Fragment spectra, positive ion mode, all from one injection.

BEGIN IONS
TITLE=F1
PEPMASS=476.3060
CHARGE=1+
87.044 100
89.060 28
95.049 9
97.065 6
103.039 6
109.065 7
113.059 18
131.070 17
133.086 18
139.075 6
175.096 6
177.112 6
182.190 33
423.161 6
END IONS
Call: Ion formula C20H46NO11+; adduct and structure open. Class: Organooxygen compounds. Confidence 0.96. Retention 284 s.

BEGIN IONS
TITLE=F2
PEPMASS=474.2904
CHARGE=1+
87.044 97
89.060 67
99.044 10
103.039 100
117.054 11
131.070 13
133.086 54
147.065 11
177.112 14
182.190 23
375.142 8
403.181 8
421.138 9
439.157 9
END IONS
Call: Ion formula C20H44NO11+; adduct and structure open. Confidence 0.99. Retention 285 s.

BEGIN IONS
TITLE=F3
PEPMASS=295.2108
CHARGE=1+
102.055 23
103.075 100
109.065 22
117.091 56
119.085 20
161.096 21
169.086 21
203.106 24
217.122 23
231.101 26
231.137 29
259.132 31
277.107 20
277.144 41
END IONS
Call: Ion C14H31O6+, likely [M+H]+ of C14H30O6; structure open. Confidence 0.91. Retention 286 s.

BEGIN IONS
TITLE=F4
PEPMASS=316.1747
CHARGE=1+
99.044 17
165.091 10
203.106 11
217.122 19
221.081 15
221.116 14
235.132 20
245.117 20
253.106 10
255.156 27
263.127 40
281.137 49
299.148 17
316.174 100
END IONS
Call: Ion C15H26NO6+, likely [M+NH4]+ of C15H22O6; structure open. Confidence 0.98. Retention 288 s.

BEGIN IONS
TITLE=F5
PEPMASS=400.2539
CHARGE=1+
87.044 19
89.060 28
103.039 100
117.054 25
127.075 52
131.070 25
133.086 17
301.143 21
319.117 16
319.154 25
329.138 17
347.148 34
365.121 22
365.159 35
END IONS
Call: Ion C17H38NO9+, likely [M+NH4]+ of C17H34O9; structure open. Confidence 0.93. Retention 290 s.
Ranked candidates for C17H34O9 [M+NH4]+: CCOC(=O)CCOCCOCCOCCOCCOCCOCCO: 0.32 | other: 0.68

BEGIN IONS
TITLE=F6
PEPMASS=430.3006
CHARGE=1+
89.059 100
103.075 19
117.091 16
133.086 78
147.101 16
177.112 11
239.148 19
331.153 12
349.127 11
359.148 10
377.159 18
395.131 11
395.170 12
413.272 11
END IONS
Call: Ion C19H44NO9+, likely [M+NH4]+ of C19H40O9; structure open. Class: Organooxygen compounds. Confidence 0.96. Retention 293 s.

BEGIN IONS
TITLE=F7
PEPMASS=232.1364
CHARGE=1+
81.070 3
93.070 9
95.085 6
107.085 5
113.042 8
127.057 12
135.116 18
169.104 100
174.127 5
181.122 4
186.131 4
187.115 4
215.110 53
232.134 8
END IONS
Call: Ion formula C11H22NO2S+; adduct and structure open. Class: Carboxylic acids and derivatives. Confidence 0.99. Retention 296 s.

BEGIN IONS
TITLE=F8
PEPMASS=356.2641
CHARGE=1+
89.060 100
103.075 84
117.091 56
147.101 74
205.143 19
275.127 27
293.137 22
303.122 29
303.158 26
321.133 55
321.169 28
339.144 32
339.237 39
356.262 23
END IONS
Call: Ion C16H38NO7+, likely [M+NH4]+ of C16H34O7; structure open. Class: Organooxygen compounds. Confidence 0.97. Retention 300 s.
